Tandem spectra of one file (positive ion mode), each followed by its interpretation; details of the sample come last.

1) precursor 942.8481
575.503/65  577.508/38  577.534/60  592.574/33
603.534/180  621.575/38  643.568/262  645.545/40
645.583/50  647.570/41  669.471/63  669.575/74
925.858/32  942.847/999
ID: Lipid: TG 57:4 (C60H108O6, [M+NH4]+). Retention 11.2 min.
Fragment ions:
- 942.847 C60H112NO6+ precursor
- 645.583 C42H77O4+
- 645.545 C41H73O5+
- 643.568 C42H75O4+
- 603.534 C39H71O4+
- 577.508 C36H67NO4+•
- 575.503 C37H67O4+

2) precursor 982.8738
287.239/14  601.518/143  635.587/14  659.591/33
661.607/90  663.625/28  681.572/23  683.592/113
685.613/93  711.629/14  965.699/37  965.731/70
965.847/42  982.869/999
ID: Lipid: TG 60:5 (C63H112O6, [M+NH4]+). Retention 11.2 min.
Fragment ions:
- 982.869 C63H116NO6+ precursor
- 965.847 C63H113O6+ (NH3 lost)
- 711.629 C47H83O4+
- 685.613 C45H81O4+
- 681.572 C44H75NO4+•
- 663.625 C43H83O4+
- 601.518 C39H69O4+
- 287.239 C20H31O+

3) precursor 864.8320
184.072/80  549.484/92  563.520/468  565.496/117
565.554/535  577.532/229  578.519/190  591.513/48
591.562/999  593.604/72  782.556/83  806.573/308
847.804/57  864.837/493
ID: Composition C55H110NO5+; not identified further. Likely class: Glycerolipids. Retention 11.3 min.
Fragment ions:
- 864.837 C55H110NO5+ precursor
- 565.554 C37H73O3+

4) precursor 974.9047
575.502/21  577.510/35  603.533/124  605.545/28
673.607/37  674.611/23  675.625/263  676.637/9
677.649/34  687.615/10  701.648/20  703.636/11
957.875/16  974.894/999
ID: triacylglycerol; TG 59:2; C62H116O6; [M+NH4]+. Retention 11.3 min.
Fragment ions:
- 701.648 C46H85O4+
- 677.649 C44H85O4+
- 675.625 C44H83O4+
- 674.611 C43H80NO4+
- 603.533 C39H71O4+
- 577.510 C36H67NO4+•
- 575.502 C37H67O4+

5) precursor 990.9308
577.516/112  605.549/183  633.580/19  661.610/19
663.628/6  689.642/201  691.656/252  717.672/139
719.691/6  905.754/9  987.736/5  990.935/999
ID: Ion formula probably C63H124NO6+. Retention 11.9 min.
Fragment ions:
- 990.935 C63H124NO6+ precursor
- 717.672 C47H89O4+
- 691.656 C45H87O4+
- 689.642 C45H85O4+
- 661.610 C43H81O4+
- 633.580 C41H77O4+
- 605.549 C39H73O4+
- 577.516 C37H69O4+

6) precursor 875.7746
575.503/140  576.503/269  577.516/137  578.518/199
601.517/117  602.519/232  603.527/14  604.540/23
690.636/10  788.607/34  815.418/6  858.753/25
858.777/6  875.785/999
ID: Ion C54H103N2O6+; neutral C54H99NO6, RDBE 6; structure open. Retention 15.6 min.
Fragment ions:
- 875.785 C54H103N2O6+ precursor
- 858.753 C54H100NO6+ (NH3 lost)
- 603.527 C34H71N2O6+
- 578.518 C36H68NO4+

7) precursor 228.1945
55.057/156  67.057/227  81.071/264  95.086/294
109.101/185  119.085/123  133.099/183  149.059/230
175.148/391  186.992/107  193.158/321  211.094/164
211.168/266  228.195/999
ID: Composition C13H26NO2+; not identified further. Retention 18.0 min.
Fragment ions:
- 228.195 C13H26NO2+ precursor
- 211.168 C13H23O2+ (NH3 lost)
- 193.158 C13H21O+ (H2O + NH3 lost)
- 175.148 C13H19+ (2 H2O + NH3 lost)
- 119.085 C9H11+ (C4H15NO2 lost)
- 109.101 C8H13+ (C5H13NO2 lost)
- 95.086 C7H11+ (C6H15NO2 lost)
- 81.071 C6H9+ (C7H17NO2 lost)

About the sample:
Source: Homo sapiens
Sample: material: plasma; time: visit 3; clinical group: metabolic syndrome
Dataset: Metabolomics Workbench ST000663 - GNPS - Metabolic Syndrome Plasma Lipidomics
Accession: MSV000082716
